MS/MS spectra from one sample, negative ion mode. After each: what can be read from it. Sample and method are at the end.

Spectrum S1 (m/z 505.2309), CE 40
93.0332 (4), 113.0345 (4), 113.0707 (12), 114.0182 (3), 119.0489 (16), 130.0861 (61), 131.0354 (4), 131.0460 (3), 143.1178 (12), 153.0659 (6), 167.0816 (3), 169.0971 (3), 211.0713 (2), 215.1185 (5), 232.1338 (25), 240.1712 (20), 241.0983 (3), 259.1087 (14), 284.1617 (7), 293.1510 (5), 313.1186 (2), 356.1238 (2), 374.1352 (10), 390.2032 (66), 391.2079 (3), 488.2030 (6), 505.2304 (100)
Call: C24H33N4O8-; most likely C24H34N4O8 as [M-H]-. No structure assigned. (p = 0.97). RT 5.5 min.
Peak assignments: 93.0332 = C6H5O-; 113.0345 = C4H5N2O2-; 113.0707 = C5H9N2O-; 114.0182 = C4H4NO3-; 119.0489 = C8H7O-; 130.0861 = C6H12NO2-; 131.0460 = C4H7N2O3-; 143.1178 = C7H15N2O-; 153.0659 = C7H9N2O2-; 167.0816 = C8H11N2O2-; 169.0971 = C8H13N2O2-; 215.1185 = C13H15N2O-; 232.1338 = C14H18NO2-; 240.1712 = C12H22N3O2-; 259.1087 = C14H15N2O3-; 488.2030 = C24H30N3O8-; 505.2304 = precursor

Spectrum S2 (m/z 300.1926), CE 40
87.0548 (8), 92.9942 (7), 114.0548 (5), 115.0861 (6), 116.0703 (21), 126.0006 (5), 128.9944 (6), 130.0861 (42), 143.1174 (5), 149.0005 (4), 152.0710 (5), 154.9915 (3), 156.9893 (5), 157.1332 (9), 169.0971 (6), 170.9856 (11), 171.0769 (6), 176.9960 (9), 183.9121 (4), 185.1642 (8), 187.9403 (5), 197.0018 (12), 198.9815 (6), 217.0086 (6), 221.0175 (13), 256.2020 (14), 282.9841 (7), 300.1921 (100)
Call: C14H26N3O4-; most likely C14H27N3O4 as [M-H]-. No structure assigned. (p = 0.97). RT 5.5 min.
Peak assignments: 114.0548 = C5H8NO2-; 115.0861 = C5H11N2O-; 116.0703 = C5H10NO2-; 128.9944 = C3HN2O4-; 130.0861 = C6H12NO2-; 143.1174 = C7H15N2O-; 152.0710 = C8H10NO2-; 157.1332 = C8H17N2O-; 169.0971 = C8H13N2O2-; 171.0769 = C7H11N2O3-; 185.1642 = C10H21N2O-; 256.2020 = C13H26N3O2-; 300.1921 = precursor

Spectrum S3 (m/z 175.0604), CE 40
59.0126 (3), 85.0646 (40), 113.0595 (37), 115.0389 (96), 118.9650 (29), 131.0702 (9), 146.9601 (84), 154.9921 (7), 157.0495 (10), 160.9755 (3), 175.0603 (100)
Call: The ion is C7H11O5-. (p = 1.00). RT 5.5 min.
Peak assignments: 85.0646 = C5H9O-; 113.0595 = C6H9O2-; 115.0389 = C5H7O3-; 131.0702 = C6H11O3-; 157.0495 = C7H9O4-; 175.0603 = precursor

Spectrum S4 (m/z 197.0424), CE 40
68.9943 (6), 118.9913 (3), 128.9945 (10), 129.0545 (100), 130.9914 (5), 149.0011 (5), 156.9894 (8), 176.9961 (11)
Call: The ion is C7H10NaO5-. Another ion of the same compound would help confirm this. (p = 0.95). RT 5.5 min.
Peak assignments: 129.0545 = C6H9O3-

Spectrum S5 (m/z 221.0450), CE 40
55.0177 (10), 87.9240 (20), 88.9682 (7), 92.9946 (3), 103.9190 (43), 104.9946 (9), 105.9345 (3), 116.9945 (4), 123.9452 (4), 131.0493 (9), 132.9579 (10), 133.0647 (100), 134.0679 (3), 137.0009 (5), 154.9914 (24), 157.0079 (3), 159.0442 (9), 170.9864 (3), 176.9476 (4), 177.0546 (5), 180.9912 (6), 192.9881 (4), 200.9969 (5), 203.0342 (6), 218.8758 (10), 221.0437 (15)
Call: C11H9O5-; most likely C11H10O5 as [M-H]-. No structure assigned. (p = 0.99). RT 5.5 min.
Ranked candidates for C11H10O5 [M-H]-: 2-Succinylbenzoate, O=C(O)CCC(=O)c1ccccc1C(=O)O: 10%; something else: 90%
Peak assignments: 55.0177 = C3H3O-; 131.0493 = C9H7O-; 133.0647 = C9H9O-; 159.0442 = C10H7O2-; 177.0546 = C10H9O3-; 203.0342 = C11H7O4-; 221.0437 = precursor

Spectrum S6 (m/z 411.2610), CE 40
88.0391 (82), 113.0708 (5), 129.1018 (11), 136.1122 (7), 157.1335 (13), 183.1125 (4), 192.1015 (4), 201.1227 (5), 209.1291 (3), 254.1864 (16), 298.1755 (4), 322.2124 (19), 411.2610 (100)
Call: The ion is C20H35N4O5-. (p = 1.00). RT 5.5 min.
Peak assignments: 88.0391 = C3H6NO2-; 113.0708 = C5H9N2O-; 129.1018 = C6H13N2O-; 136.1122 = C9H14N-; 157.1335 = C8H17N2O-; 183.1125 = C9H15N2O2-; 192.1015 = C11H14NO2-; 201.1227 = C9H17N2O3-; 254.1864 = C13H24N3O2-; 298.1755 = C14H24N3O4-; 322.2124 = C17H28N3O3-; 411.2610 = precursor

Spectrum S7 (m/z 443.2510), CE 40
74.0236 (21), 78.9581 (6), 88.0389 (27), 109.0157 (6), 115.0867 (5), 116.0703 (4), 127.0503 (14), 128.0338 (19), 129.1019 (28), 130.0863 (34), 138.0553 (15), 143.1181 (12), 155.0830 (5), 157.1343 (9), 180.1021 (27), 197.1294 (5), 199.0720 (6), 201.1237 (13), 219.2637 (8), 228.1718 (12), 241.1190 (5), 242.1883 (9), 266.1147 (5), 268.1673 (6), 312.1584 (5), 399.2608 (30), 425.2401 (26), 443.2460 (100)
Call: The ion is C20H35N4O7-. Another ion of the same compound would help confirm this. (p = 0.92). RT 5.5 min.
Peak assignments: 74.0236 = C2H4NO2-; 115.0867 = C5H11N2O-; 116.0703 = C5H10NO2-; 127.0503 = C5H7N2O2-; 128.0338 = C5H6NO3-; 129.1019 = C6H13N2O-; 130.0863 = C6H12NO2-; 138.0553 = C7H8NO2-; 143.1181 = C7H15N2O-; 157.1343 = C8H17N2O-; 180.1021 = C10H14NO2-; 197.1294 = C10H17N2O2-; 199.0720 = C8H11N2O4-; 201.1237 = C9H17N2O3-; 241.1190 = C11H17N2O4-; 266.1147 = C14H18O5-•; 268.1673 = C15H24O4-•; 312.1584 = C19H22NO3-; 399.2608 = C19H35N4O5-; 425.2401 = C20H33N4O6-; 443.2460 = precursor

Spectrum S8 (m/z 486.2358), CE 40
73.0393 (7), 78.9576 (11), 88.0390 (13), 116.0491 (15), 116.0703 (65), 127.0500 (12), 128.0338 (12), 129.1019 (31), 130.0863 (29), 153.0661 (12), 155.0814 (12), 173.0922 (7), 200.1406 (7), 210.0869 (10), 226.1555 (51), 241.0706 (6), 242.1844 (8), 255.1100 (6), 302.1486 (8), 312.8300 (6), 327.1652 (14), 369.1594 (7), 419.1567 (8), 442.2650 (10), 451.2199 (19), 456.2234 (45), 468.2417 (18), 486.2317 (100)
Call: C24H32N5O6-; most likely C24H33N5O6 as [M-H]-. No structure assigned. (p = 0.97). RT 5.5 min.
Peak assignments: 88.0390 = C3H6NO2-; 116.0491 = C8H6N-; 116.0703 = C5H10NO2-; 127.0500 = C5H7N2O2-; 128.0338 = C5H6NO3-; 129.1019 = C6H13N2O-; 130.0863 = C6H12NO2-; 153.0661 = C7H9N2O2-; 155.0814 = C7H11N2O2-; 173.0922 = C7H13N2O3-; 210.0869 = C9H12N3O3-; 226.1555 = C11H20N3O2-; 242.1844 = C12H24N3O2-; 302.1486 = C16H20N3O3-; 327.1652 = C14H23N4O5-; 369.1594 = C22H19N5O-•; 451.2199 = C24H29N5O4-•; 456.2234 = C23H30N5O5-; 486.2317 = precursor

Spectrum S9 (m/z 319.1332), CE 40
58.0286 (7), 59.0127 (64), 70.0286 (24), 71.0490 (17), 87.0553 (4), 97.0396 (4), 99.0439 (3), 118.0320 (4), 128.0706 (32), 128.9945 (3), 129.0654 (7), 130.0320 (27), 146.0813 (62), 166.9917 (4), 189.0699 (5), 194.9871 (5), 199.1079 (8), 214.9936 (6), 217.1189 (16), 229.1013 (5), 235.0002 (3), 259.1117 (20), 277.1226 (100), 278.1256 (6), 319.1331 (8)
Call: The ion is C13H23N2O5S-. Class: Carboxylic acids and derivatives. (p = 1.00). RT 5.5 min.
Peak assignments: 58.0286 = C2H4NO-; 59.0127 = C2H3O2-; 70.0286 = C3H4NO-; 71.0490 = C4H7O-; 128.0706 = C6H10NO2-; 129.0654 = C5H9N2O2-; 130.0320 = C5H8NOS-; 146.0813 = C6H12NO3-; 189.0699 = C7H13N2O2S-; 199.1079 = C9H15N2O3-; 217.1189 = C9H17N2O4-; 229.1013 = C10H17N2O2S-; 259.1117 = C11H19N2O3S-; 277.1226 = C11H21N2O4S-; 319.1331 = precursor

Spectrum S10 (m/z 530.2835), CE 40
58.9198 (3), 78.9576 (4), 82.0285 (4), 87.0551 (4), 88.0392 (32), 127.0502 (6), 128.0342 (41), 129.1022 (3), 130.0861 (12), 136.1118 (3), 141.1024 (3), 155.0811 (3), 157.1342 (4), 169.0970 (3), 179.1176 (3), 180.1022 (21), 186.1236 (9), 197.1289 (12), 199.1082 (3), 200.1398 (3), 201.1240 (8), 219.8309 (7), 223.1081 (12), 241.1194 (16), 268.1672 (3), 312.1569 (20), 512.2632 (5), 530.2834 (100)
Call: The ion is C23H40N5O9-. (p = 0.91). RT 5.5 min.
Peak assignments: 82.0285 = C4H4NO-; 87.0551 = C3H7N2O-; 88.0392 = C3H6NO2-; 127.0502 = C5H7N2O2-; 128.0342 = C5H6NO3-; 129.1022 = C6H13N2O-; 130.0861 = C6H12NO2-; 136.1118 = C9H14N-; 141.1024 = C7H13N2O-; 155.0811 = C7H11N2O2-; 157.1342 = C8H17N2O-; 169.0970 = C8H13N2O2-; 179.1176 = C10H15N2O-; 180.1022 = C10H14NO2-; 186.1236 = C8H16N3O2-; 197.1289 = C10H17N2O2-; 199.1082 = C9H15N2O3-; 200.1398 = C9H18N3O2-; 201.1240 = C9H17N2O3-; 223.1081 = C11H15N2O3-; 241.1194 = C11H17N2O4-; 312.1569 = C16H24O6-•; 530.2834 = precursor

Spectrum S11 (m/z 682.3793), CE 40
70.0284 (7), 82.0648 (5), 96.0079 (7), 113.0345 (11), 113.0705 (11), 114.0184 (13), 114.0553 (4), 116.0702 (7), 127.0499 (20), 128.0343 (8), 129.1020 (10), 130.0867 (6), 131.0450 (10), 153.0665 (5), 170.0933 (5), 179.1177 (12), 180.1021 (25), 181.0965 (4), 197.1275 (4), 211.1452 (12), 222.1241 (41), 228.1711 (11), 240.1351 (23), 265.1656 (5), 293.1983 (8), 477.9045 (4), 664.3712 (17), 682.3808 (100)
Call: C42H50F2N3O3- fits the precursor and fragments; [M-H]- of C42H51F2N3O3. Structure not assigned. RT 5.5 min.
Peak assignments: 70.0284 = C3H4NO-; 82.0648 = C5H8N-; 96.0079 = C4H2NO2-; 113.0345 = C4H5N2O2-; 113.0705 = C5H9N2O-; 114.0184 = C4H4NO3-; 114.0553 = C5H8NO2-; 116.0702 = C5H10NO2-; 127.0499 = C5H7N2O2-; 128.0343 = C5H6NO3-; 129.1020 = C6H13N2O-; 130.0867 = C6H12NO2-; 131.0450 = C4H7N2O3-; 179.1177 = C10H15N2O-; 181.0965 = C9H13N2O2-; 197.1275 = C10H17N2O2-; 228.1711 = C11H22N3O2-; 240.1351 = C11H18N3O3-; 265.1656 = C15H23NO3-•; 293.1983 = C17H27NO3-•; 664.3712 = C42H48F2N3O2-; 682.3808 = precursor

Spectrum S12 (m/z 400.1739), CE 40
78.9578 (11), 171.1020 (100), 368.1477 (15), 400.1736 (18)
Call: Tentative composition C15H31NO9P-. (p = 0.88). RT 5.5 min.
Peak assignments: 78.9578 = O3P-; 171.1020 = C9H15O3-; 368.1477 = C14H27NO8P-; 400.1736 = precursor

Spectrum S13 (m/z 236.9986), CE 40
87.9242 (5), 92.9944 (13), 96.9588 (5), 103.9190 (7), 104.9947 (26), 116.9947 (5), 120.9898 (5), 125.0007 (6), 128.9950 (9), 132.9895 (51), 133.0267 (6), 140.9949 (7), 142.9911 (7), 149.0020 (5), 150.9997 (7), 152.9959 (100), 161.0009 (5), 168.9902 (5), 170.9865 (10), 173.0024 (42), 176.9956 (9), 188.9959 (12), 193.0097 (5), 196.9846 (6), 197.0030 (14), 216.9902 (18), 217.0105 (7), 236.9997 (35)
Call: The ion is C6H3F6O3-. (p = 0.98). RT 5.5 min.
Peak assignments: 92.9944 = C3F3-; 104.9947 = C4F3-; 116.9947 = C5F3-; 120.9898 = C4F3O-; 132.9895 = C5F3O-; 142.9911 = C4F5-; 150.9997 = C5H2F3O2-; 152.9959 = C5HF4O-; 168.9902 = C5HF4O2-; 173.0024 = C5H2F5O-; 188.9959 = C5H2F5O2-; 236.9997 = precursor

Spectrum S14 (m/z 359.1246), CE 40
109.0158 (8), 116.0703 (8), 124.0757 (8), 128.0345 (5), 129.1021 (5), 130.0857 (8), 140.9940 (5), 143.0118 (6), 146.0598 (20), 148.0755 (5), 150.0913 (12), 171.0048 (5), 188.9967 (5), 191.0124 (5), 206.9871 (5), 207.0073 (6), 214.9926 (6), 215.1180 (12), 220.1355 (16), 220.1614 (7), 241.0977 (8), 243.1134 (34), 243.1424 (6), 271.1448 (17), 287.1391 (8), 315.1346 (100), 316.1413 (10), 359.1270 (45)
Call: C18H19N2O6-; most likely C18H20N2O6 as [M-H]-. No structure assigned. (p = 0.93). RT 5.5 min.
Ranked candidates for C18H20N2O6 [M-H]-: CC1=C(CCC(=O)O)C(=Cc2[nH]c(C=O)c(C)c2CCC(=O)O)NC1=O (in silico): 12%; something else: 88%
Peak assignments: 116.0703 = C5H10NO2-; 124.0757 = C7H10NO-; 128.0345 = C5H6NO3-; 129.1021 = C6H13N2O-; 130.0857 = C6H12NO2-; 140.9940 = C4HN2O4-; 146.0598 = C9H8NO-; 148.0755 = C9H10NO-; 150.0913 = C9H12NO-; 215.1180 = C13H15N2O-; 241.0977 = C14H13N2O2-; 243.1134 = C14H15N2O2-; 271.1448 = C16H19N2O2-; 287.1391 = C16H19N2O3-; 315.1346 = C17H19N2O4-; 359.1270 = precursor

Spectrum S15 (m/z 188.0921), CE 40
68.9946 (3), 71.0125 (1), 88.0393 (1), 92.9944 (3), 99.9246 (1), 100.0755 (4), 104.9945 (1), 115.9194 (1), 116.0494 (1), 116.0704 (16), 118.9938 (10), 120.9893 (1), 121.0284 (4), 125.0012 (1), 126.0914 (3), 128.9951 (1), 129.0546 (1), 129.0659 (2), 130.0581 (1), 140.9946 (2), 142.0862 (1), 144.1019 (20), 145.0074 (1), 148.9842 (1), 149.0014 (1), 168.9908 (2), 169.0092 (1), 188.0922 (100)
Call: C8H14NO4-; most likely C8H15NO4 as [M-H]-. No structure assigned. (p = 0.95). RT 5.6 min.
Ranked candidates for C8H15NO4 [M-H]-: N-Lactoyl-valine (N-Lac-Val), CC(O)C(=O)NC(C(=O)O)C(C)C: 12%; something else: 88%
Peak assignments: 71.0125 = C3H3O2-; 88.0393 = C3H6NO2-; 100.0755 = C5H10NO-; 116.0494 = C8H6N-; 116.0704 = C5H10NO2-; 121.0284 = C7H5O2-; 126.0914 = C7H12NO-; 129.0546 = C6H9O3-; 142.0862 = C7H12NO2-; 144.1019 = C7H14NO2-; 188.0922 = precursor

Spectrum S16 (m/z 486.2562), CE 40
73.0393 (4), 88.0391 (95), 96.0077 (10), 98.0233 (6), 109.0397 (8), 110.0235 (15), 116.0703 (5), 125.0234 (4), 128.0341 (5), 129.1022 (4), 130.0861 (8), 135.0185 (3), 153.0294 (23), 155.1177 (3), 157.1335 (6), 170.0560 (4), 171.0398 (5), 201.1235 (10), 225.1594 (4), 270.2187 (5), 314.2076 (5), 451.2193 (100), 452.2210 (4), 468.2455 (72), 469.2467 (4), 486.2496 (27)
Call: C21H36N5O8-; most likely C21H37N5O8 as [M-H]-. No structure assigned. (p = 0.98). RT 5.6 min.
Peak assignments: 88.0391 = C3H6NO2-; 96.0077 = C4H2NO2-; 98.0233 = C4H4NO2-; 109.0397 = C5H5N2O-; 110.0235 = C5H4NO2-; 116.0703 = C5H10NO2-; 125.0234 = C6H5O3-; 128.0341 = C5H6NO3-; 129.1022 = C6H13N2O-; 130.0861 = C6H12NO2-; 153.0294 = C6H5N2O3-; 157.1335 = C8H17N2O-; 171.0398 = C6H7N2O4-; 201.1235 = C9H17N2O3-; 225.1594 = C12H21N2O2-; 314.2076 = C15H28N3O4-; 451.2193 = C21H31N4O7-; 468.2455 = C21H34N5O7-; 486.2496 = precursor

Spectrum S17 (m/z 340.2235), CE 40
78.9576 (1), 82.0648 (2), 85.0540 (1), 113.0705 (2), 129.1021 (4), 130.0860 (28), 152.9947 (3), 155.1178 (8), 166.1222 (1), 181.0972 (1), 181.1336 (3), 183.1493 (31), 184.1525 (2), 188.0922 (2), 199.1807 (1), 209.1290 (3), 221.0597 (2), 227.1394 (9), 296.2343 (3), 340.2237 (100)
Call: Formula C17H31N3O4, ion [M-H]-. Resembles diprotin A (CCC(C)C(N)C(=O)N1CCCC1C(=O)NC(C(=O)O)C(C)CC) but not peak for peak; possibly an isomer. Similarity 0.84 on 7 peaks. RT 5.6 min.
Peak assignments: 129.1021 = C6H13N2O-; 130.0860 = C6H12NO2-; 155.1178 = C8H15N2O-; 183.1493 = C10H19N2O-; 209.1290 = C11H17N2O2-; 227.1394 = C11H19N2O3-; 296.2343 = C16H30N3O2-; 340.2237 = precursor

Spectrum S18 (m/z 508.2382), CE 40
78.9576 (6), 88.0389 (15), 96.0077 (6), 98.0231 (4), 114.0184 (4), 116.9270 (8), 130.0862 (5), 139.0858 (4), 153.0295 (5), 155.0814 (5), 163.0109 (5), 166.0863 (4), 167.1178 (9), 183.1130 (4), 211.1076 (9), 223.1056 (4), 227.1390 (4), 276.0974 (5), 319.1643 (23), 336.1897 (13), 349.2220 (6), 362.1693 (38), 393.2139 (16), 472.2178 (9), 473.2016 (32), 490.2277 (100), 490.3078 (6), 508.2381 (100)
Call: C21H35N5NaO8-; most likely C21H37N5O8 as [M+Na-2H]-. No structure assigned. Another ion of the same compound would help confirm this. (p = 0.92). RT 5.6 min.
Peak assignments: 96.0077 = C4H2NO2-; 114.0184 = C4H4NO3-; 130.0862 = C6H12NO2-; 153.0295 = C6H5N2O3-; 155.0814 = C7H11N2O2-; 167.1178 = C9H15N2O-; 183.1130 = C9H15N2O2-; 211.1076 = C10H15N2O3-; 393.2139 = C19H29N4O5-; 490.2277 = C21H33N5NaO7-; 508.2381 = precursor

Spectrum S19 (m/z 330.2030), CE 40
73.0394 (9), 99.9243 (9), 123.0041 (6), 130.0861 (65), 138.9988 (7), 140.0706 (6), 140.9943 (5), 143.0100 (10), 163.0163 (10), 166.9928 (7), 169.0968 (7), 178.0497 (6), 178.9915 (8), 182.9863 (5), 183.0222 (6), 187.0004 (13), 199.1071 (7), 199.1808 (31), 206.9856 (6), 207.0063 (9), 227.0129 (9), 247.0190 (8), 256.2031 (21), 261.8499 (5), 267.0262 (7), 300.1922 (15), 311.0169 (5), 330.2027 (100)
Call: C15H28N3O5-; most likely C15H29N3O5 as [M-H]-. No structure assigned. (p = 0.99). RT 5.6 min.
Peak assignments: 73.0394 = C2H5N2O-; 130.0861 = C6H12NO2-; 140.0706 = C7H10NO2-; 140.9943 = C4HN2O4-; 143.0100 = C4H3N2O4-; 169.0968 = C8H13N2O2-; 178.0497 = C9H8NO3-; 199.1071 = C9H15N2O3-; 199.1808 = C11H23N2O-; 300.1922 = C14H26N3O4-; 330.2027 = precursor

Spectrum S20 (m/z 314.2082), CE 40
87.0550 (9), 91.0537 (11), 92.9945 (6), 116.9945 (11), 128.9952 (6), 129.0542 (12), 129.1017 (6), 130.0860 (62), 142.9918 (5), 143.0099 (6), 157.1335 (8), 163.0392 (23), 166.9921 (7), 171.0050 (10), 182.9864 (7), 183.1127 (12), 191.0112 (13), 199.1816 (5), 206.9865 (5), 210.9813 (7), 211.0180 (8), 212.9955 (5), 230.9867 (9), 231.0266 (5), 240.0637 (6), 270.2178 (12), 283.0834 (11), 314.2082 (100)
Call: C15H28N3O4-; most likely C15H29N3O4 as [M-H]-. No structure assigned. (p = 0.97). RT 5.6 min.
Peak assignments: 87.0550 = C3H7N2O-; 116.9945 = C2HN2O4-; 129.0542 = C6H9O3-; 129.1017 = C6H13N2O-; 130.0860 = C6H12NO2-; 143.0099 = C4H3N2O4-; 157.1335 = C8H17N2O-; 163.0392 = C9H7O3-; 183.1127 = C9H15N2O2-; 199.1816 = C11H23N2O-; 270.2178 = C14H28N3O2-; 314.2082 = precursor

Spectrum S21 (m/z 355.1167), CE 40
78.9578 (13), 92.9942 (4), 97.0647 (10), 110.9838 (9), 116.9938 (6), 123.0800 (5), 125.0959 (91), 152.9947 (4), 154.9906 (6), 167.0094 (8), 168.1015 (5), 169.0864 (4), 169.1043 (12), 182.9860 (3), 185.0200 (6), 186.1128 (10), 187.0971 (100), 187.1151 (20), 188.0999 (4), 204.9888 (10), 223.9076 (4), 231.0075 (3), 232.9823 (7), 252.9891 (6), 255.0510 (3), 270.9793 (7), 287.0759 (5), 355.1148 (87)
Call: C13H24O9P-; most likely C13H25O9P as [M-H]-. No structure assigned. (p = 0.95). RT 5.6 min.
Ranked candidates for C13H25O9P [M-H]-: COP(=O)(O)OCC(O)COC(=O)CCCCCCCC(=O)O (in silico): 7%; COP(=O)(O)OCC(CO)OC(=O)CCCCCCCC(=O)O (in silico): 3%; something else: 90%
Peak assignments: 78.9578 = O3P-; 97.0647 = C6H9O-; 110.9838 = CH4O4P-; 123.0800 = C8H11O-; 125.0959 = C8H13O-; 167.0094 = C4H8O5P-; 185.0200 = C4H10O6P-; 187.0971 = C9H15O4-; 355.1148 = precursor

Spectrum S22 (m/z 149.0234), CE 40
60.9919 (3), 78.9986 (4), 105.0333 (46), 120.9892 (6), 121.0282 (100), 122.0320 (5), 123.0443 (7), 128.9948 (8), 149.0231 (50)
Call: The ion is C8H5O3-. (p = 0.92). RT 5.6 min.
Peak assignments: 105.0333 = C7H5O-; 121.0282 = C7H5O2-; 149.0231 = precursor

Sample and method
Sample origin: Edwardsiella tarda
Instrument: Agilent 6470A
Sample metadata: time: 5 h; material: Bacterial cells; strain: ATCC 15947; medium: M9 minimal medium; treatment: control (no arginine); chromatography: Normal phase; Agilent ZORBAX Eclipse Plus C18 (100 x 2.1 mm, 3.5 µm)
Study: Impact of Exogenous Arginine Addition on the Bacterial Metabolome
